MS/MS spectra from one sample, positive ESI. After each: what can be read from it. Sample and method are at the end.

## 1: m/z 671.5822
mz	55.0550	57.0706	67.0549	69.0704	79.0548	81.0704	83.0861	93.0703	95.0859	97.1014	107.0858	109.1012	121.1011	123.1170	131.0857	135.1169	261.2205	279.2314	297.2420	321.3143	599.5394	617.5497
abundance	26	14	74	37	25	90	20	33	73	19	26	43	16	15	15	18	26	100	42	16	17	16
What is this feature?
C40H79O7+ fits the precursor and fragments; [M+H]+ of C40H78O7. Structure not assigned. tR 9.4 min.
Fragment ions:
- 617.5497 C40H73O4+ (loss of 3 H2O)
- 599.5394 C40H71O3+ (loss of H8O4)
- 297.2420 C18H33O3+
- 279.2314 C18H31O2+
- 135.1169 C10H15+
- 131.0857 C10H11+
- 123.1170 C9H15+
- 121.1011 C9H13+
- 109.1012 C8H13+
- 107.0858 C8H11+
- 97.1014 C7H13+
- 95.0859 C7H11+
- 93.0703 C7H9+
- 83.0861 C6H11+
- 81.0704 C6H9+
- 79.0548 C6H7+
- 69.0704 C5H9+
- 67.0549 C5H7+
- 57.0706 C4H9+
- 55.0550 C4H7+

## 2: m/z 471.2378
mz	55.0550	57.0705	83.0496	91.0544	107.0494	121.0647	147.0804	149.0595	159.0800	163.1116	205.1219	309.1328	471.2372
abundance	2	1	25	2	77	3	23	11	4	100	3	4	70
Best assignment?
Ion formula C27H35O7+; adduct and structure open. Confidence 0.97. tR 9.5 min.
Fragment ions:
- 471.2372 precursor
- 309.1328 C16H21O6+
- 163.1116 C11H15O+
- 159.0800 C11H11O+
- 149.0595 C9H9O2+
- 147.0804 C10H11O+
- 107.0494 C7H7O+
- 83.0496 C5H7O+

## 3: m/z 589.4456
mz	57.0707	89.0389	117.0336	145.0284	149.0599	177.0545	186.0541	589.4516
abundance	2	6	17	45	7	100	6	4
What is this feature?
Ion formula C36H61O6+; adduct and structure open. Class: Cinnamic acids and derivatives. Confidence 0.98. tR 9.9 min.
Fragment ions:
- 589.4516 precursor
- 177.0545 C10H9O3+
- 149.0599 C9H9O2+
- 145.0284 C9H5O2+
- 117.0336 C8H5O+
- 89.0389 C7H5+

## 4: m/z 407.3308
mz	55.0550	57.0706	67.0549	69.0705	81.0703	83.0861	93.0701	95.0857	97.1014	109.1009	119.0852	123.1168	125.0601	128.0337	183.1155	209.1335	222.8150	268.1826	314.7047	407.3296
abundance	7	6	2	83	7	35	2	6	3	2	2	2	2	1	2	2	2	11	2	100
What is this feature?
Best ion formula, uncertain: C29H43O+. Confidence 0.61. tR 10.0 min.
Fragment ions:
- 407.3296 precursor
- 268.1826 C19H24O+•
- 95.0857 C7H11+
- 83.0861 C6H11+
- 81.0703 C6H9+
- 69.0705 C5H9+
- 57.0706 C4H9+
- 55.0550 C4H7+

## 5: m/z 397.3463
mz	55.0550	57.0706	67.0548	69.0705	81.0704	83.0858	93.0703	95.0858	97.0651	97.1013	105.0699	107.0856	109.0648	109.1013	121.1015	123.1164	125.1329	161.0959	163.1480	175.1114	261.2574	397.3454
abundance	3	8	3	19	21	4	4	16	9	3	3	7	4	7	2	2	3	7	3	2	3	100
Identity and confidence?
Ion formula C28H45O+; adduct and structure open. Confidence 1.00. tR 10.2 min.
Fragment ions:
- 397.3454 precursor
- 261.2574 C19H33+
- 175.1114 C12H15O+
- 163.1480 C12H19+
- 161.0959 C11H13O+
- 125.1329 C9H17+
- 123.1164 C9H15+
- 121.1015 C9H13+
- 109.1013 C8H13+
- 109.0648 C7H9O+
- 107.0856 C8H11+
- 105.0699 C8H9+
- 97.1013 C7H13+
- 97.0651 C6H9O+
- 95.0858 C7H11+
- 93.0703 C7H9+
- 83.0858 C6H11+
- 81.0704 C6H9+
- 69.0705 C5H9+
- 67.0548 C5H7+
- 57.0706 C4H9+
- 55.0550 C4H7+

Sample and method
Instrument: Q Exactive Plus
Setting: city: Etters
Material: backyard soil
Method: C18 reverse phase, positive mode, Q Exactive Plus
Extract: methanol/dichloromethane/ethyl acetate/acetonitrile 1:1:1:1
State: PA
Study: Universtiy of Oklahoma USA soils 2019
Keywords: soil, citizen science
MassIVE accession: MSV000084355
